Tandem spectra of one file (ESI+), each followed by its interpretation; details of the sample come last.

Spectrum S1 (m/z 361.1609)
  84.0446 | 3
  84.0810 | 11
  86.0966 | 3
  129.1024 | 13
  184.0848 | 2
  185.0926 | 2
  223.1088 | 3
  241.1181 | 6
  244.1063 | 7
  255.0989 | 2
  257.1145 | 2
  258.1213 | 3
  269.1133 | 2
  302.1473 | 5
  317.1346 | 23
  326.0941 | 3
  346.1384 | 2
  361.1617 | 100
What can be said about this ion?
Likely formula C15H24N2O8 ([M+H]+, ion C15H25N2O8+). Class: Carboxylic acids and derivatives. Elutes at 58 s.
Candidates for C15H24N2O8 [M+H]+, with the chance of each: COC1=C(NC(C(=O)O)C(C)O)CC(O)(CO)CC1=NC=C(O)CO (in silico) 0.13; COC1=C(NCC(C)=O)CC(O)(CO)C(O)C1=NC(C(=O)O)C(C)O 0.05; other 0.82
Peak assignments: 361.1617 C15H25N2O8+ precursor; 317.1346 C13H21N2O7+ (loss of C2H4O); 302.1473 C13H22N2O6+•; 269.1133 C12H17N2O5+ (loss of C3H8O3); 258.1213 C11H18N2O5+•; 257.1145 C11H17N2O5+; 244.1063 C10H16N2O5+•; 241.1181 C11H17N2O4+; 223.1088 C11H15N2O3+; 185.0926 C8H13N2O3+; 129.1024 C6H13N2O+; 86.0966 C5H12N+; 84.0810 C5H10N+; 84.0446 C4H6NO+

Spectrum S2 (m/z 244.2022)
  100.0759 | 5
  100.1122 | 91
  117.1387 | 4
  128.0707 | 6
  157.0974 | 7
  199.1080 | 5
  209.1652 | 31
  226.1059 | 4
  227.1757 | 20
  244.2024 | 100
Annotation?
Likely formula C12H25N3O2 ([M+H]+, ion C12H26N3O2+). Elutes at 63 s.
Candidates for C12H25N3O2 [M+H]+, with the chance of each: N'-(6-aminohexyl)hexanediamide, NCCCCCCNC(=O)CCCCC(N)=O 0.52; other 0.48
Peak assignments: 244.2024 C12H26N3O2+ precursor; 227.1757 C12H23N2O2+ (loss of NH3); 209.1652 C12H21N2O+ (loss of H2O + NH3); 157.0974 C7H13N2O2+ (loss of C5H13N); 128.0707 C6H10NO2+; 117.1387 C6H17N2+; 100.1122 C6H14N+; 100.0759 C5H10NO+

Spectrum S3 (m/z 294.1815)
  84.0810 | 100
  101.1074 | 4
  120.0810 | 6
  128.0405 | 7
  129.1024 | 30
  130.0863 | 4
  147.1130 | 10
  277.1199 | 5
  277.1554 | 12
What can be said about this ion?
No annotation. Elutes at 63 s.

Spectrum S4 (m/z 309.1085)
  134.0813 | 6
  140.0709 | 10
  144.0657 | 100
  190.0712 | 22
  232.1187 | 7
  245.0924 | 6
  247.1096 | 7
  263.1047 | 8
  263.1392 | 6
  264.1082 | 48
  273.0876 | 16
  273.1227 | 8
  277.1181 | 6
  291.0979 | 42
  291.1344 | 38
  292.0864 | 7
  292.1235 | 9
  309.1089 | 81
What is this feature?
The ion is C14H17N2O6+. Elutes at 82 s.
Peak assignments: 309.1089 C14H17N2O6+ precursor; 291.0979 C14H15N2O5+ (loss of H2O); 273.0876 C14H13N2O4+ (loss of 2 H2O); 245.0924 C13H13N2O3+ (loss of CH2O2 + H2O); 190.0712 C7H12NO5+; 144.0657 C6H10NO3+; 140.0709 C7H10NO2+; 134.0813 C5H12NO3+

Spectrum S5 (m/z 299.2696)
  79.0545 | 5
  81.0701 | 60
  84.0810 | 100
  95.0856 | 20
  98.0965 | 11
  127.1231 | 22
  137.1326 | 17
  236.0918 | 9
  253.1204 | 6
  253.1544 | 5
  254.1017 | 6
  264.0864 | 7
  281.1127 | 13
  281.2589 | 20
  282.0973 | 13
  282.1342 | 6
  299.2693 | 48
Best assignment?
The ion is C17H35N2O2+. Elutes at 140 s.
Peak assignments: 299.2693 C17H35N2O2+ precursor; 281.2589 C17H33N2O+ (loss of H2O); 137.1326 C10H17+; 127.1231 C7H15N2+; 98.0965 C6H12N+; 95.0856 C7H11+; 84.0810 C5H10N+; 81.0701 C6H9+; 79.0545 C6H7+

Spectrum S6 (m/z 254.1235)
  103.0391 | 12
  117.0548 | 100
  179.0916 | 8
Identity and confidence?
Likely formula C9H16O7 ([M+NH4]+, ion C9H20NO7+). Class: Carboxylic acids and derivatives. Elutes at 161 s.
Peak assignments: 179.0916 C7H15O5+ (loss of C2H5NO2); 117.0548 C5H9O3+; 103.0391 C4H7O3+

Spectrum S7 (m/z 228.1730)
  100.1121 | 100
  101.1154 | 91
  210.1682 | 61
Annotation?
No confident match or formula. Elutes at 161 s.

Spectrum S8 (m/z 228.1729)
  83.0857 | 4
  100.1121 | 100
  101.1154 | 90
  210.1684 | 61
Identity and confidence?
Unknown. Elutes at 168 s.

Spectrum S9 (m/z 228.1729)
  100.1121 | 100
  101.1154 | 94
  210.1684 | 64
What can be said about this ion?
Not annotated. Elutes at 173 s.

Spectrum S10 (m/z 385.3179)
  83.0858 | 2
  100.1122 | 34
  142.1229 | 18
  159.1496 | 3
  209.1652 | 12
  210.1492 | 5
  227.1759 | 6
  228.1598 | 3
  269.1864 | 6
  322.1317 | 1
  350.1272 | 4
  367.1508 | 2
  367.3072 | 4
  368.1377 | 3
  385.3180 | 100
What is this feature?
Likely formula C20H40N4O3 ([M+H]+, ion C20H41N4O3+). Class: Carboxylic acids and derivatives. Elutes at 194 s.
Candidates for C20H40N4O3 [M+H]+, with the chance of each: CC(=O)NCCCCCCNC(=O)CCCCC(=O)NCCCCCCN (in silico) 0.19; other 0.81
Peak assignments: 385.3180 C20H41N4O3+ precursor; 367.3072 C20H39N4O2+ (loss of H2O); 269.1864 C14H25N2O3+; 228.1598 C12H22NO3+; 227.1759 C12H23N2O2+; 210.1492 C12H20NO2+; 209.1652 C12H21N2O+; 159.1496 C8H19N2O+; 142.1229 C8H16NO+; 100.1122 C6H14N+; 83.0858 C6H11+

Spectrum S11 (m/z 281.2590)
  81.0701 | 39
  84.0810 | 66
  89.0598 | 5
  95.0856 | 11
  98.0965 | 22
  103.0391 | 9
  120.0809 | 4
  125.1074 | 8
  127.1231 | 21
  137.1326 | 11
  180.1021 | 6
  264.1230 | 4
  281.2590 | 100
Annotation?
The ion is C17H33N2O+. Elutes at 224 s.
Peak assignments: 281.2590 C17H33N2O+ precursor; 137.1326 C10H17+; 127.1231 C7H15N2+; 125.1074 C7H13N2+; 120.0809 C8H10N+; 98.0965 C6H12N+; 95.0856 C7H11+; 84.0810 C5H10N+; 81.0701 C6H9+

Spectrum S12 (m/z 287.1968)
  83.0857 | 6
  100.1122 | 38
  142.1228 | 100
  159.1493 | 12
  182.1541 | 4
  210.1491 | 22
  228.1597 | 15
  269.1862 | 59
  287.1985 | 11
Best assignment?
Likely formula C14H26N2O4 ([M+H]+, ion C14H27N2O4+). Class: Fatty Acyls. Elutes at 225 s.
Candidates for C14H26N2O4 [M+H]+, with the chance of each: CC(=O)NCCCCCCNC(=O)CCCCC(=O)O (in silico) 0.17; other 0.83
Peak assignments: 287.1985 C14H27N2O4+ precursor; 269.1862 C14H25N2O3+ (loss of H2O); 228.1597 C12H22NO3+ (loss of C2H5NO); 210.1491 C12H20NO2+ (loss of C2H7NO2); 182.1541 C11H20NO+; 159.1493 C8H19N2O+; 142.1228 C8H16NO+; 100.1122 C6H14N+; 83.0857 C6H11+

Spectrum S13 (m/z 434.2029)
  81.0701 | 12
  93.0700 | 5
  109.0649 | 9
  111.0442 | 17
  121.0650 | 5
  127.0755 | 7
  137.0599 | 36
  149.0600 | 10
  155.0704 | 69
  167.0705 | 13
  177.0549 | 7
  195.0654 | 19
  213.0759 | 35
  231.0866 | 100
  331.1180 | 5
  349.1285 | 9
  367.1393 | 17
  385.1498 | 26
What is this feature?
Likely formula C19H28O10 ([M+NH4]+, ion C19H32NO10+). Elutes at 244 s.
Peak assignments: 385.1498 C18H25O9+ (loss of CH7NO); 367.1393 C18H23O8+ (loss of CH9NO2); 349.1285 C18H21O7+ (loss of CH11NO3); 331.1180 C18H19O6+; 231.0866 C10H15O6+; 213.0759 C10H13O5+; 195.0654 C10H11O4+; 177.0549 C10H9O3+; 167.0705 C9H11O3+; 155.0704 C8H11O3+; 149.0600 C9H9O2+; 137.0599 C8H9O2+; 127.0755 C7H11O2+; 121.0650 C8H9O+; 111.0442 C6H7O2+; 109.0649 C7H9O+; 93.0700 C7H9+; 81.0701 C6H9+

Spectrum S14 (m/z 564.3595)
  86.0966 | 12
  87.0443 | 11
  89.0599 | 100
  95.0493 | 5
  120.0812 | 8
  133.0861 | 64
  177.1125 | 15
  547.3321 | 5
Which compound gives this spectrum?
The ion is C24H54NO13+. Class: Organooxygen compounds. Elutes at 259 s.
Peak assignments: 547.3321 C24H51O13+ (loss of NH3); 177.1125 C8H17O4+; 95.0493 C6H7O+; 89.0599 C4H9O2+; 87.0443 C4H7O2+

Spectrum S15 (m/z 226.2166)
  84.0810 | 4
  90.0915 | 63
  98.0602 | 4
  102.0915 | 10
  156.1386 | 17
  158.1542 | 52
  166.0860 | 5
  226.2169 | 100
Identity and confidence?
The ion is C14H28NO+. Elutes at 272 s.
Peak assignments: 226.2169 C14H28NO+ precursor; 158.1542 C9H20NO+ (loss of C5H8); 156.1386 C9H18NO+ (loss of C5H10); 102.0915 C5H12NO+; 98.0602 C5H8NO+; 90.0915 C4H12NO+; 84.0810 C5H10N+

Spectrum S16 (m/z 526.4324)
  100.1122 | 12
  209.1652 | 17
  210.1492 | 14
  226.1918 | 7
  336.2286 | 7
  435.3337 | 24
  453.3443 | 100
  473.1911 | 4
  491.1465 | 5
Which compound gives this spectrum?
No annotation. Elutes at 273 s.

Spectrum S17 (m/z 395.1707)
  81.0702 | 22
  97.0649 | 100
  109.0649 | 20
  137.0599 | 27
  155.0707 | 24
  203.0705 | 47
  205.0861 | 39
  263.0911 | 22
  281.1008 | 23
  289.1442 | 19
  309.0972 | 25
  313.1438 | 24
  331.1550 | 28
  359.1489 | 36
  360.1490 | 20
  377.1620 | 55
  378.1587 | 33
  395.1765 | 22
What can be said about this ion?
Likely formula C20H26O8 ([M+H]+, ion C20H27O8+). Elutes at 285 s.
Peak assignments: 359.1489 C20H23O6+ (loss of 2 H2O); 331.1550 C19H23O5+ (loss of CH2O2 + H2O); 313.1438 C19H21O4+ (loss of CH6O4); 309.0972 C15H17O7+ (loss of C5H10O); 289.1442 C17H21O4+; 263.0911 C14H15O5+; 205.0861 C12H13O3+; 203.0705 C12H11O3+; 155.0707 C8H11O3+; 137.0599 C8H9O2+; 109.0649 C7H9O+; 97.0649 C6H9O+; 81.0702 C6H9+

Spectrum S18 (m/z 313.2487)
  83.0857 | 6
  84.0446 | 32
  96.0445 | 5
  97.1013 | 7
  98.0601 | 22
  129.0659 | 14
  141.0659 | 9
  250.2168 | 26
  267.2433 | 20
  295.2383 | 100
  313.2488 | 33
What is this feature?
The ion is C17H33N2O3+. Class: Carboxylic acids and derivatives. Elutes at 316 s.
Peak assignments: 313.2488 C17H33N2O3+ precursor; 295.2383 C17H31N2O2+ (loss of H2O); 267.2433 C16H31N2O+ (loss of CH2O2); 250.2168 C16H28NO+ (loss of CH5NO2); 141.0659 C6H9N2O2+; 129.0659 C5H9N2O2+; 98.0601 C5H8NO+; 97.1013 C7H13+; 96.0445 C5H6NO+; 84.0446 C4H6NO+; 83.0857 C6H11+

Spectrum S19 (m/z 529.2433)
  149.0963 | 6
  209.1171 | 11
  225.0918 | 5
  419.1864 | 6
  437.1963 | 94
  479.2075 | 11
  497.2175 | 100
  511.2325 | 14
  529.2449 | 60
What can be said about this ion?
Likely formula C29H36O9 ([M+H]+, ion C29H37O9+). Elutes at 400 s.
Peak assignments: 529.2449 C29H37O9+ precursor; 511.2325 C29H35O8+ (loss of H2O); 497.2175 C28H33O8+ (loss of CH4O); 479.2075 C28H31O7+ (loss of CH6O2); 437.1963 C26H29O6+ (loss of C3H8O3); 419.1864 C26H27O5+; 225.0918 C15H13O2+; 209.1171 C12H17O3+; 149.0963 C10H13O+

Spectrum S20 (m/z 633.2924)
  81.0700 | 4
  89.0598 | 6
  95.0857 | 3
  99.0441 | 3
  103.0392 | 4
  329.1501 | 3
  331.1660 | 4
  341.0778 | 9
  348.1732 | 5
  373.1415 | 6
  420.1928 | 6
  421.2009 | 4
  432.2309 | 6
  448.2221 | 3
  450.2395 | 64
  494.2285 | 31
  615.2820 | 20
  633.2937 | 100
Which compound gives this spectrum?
Likely formula C34H40N4O8 ([M+H]+, ion C34H41N4O8+). Class: Tetrapyrroles and derivatives. Elutes at 401 s.
Peak assignments: 633.2937 C34H41N4O8+ precursor; 615.2820 C34H39N4O7+ (loss of H2O); 494.2285 C27H32N3O6+; 450.2395 C26H32N3O4+; 421.2009 C26H29O5+; 420.1928 C24H26N3O4+; 373.1415 C22H19N3O3+•; 341.0778 C17H13N2O6+; 331.1660 C18H23N2O4+; 329.1501 C18H21N2O4+; 103.0392 C4H7O3+; 99.0441 C5H7O2+; 95.0857 C7H11+; 81.0700 C6H9+

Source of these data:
Source given for the study: Ocean Environmental Samples
Instrument: Q Exactive
Method: Q Exactive
Data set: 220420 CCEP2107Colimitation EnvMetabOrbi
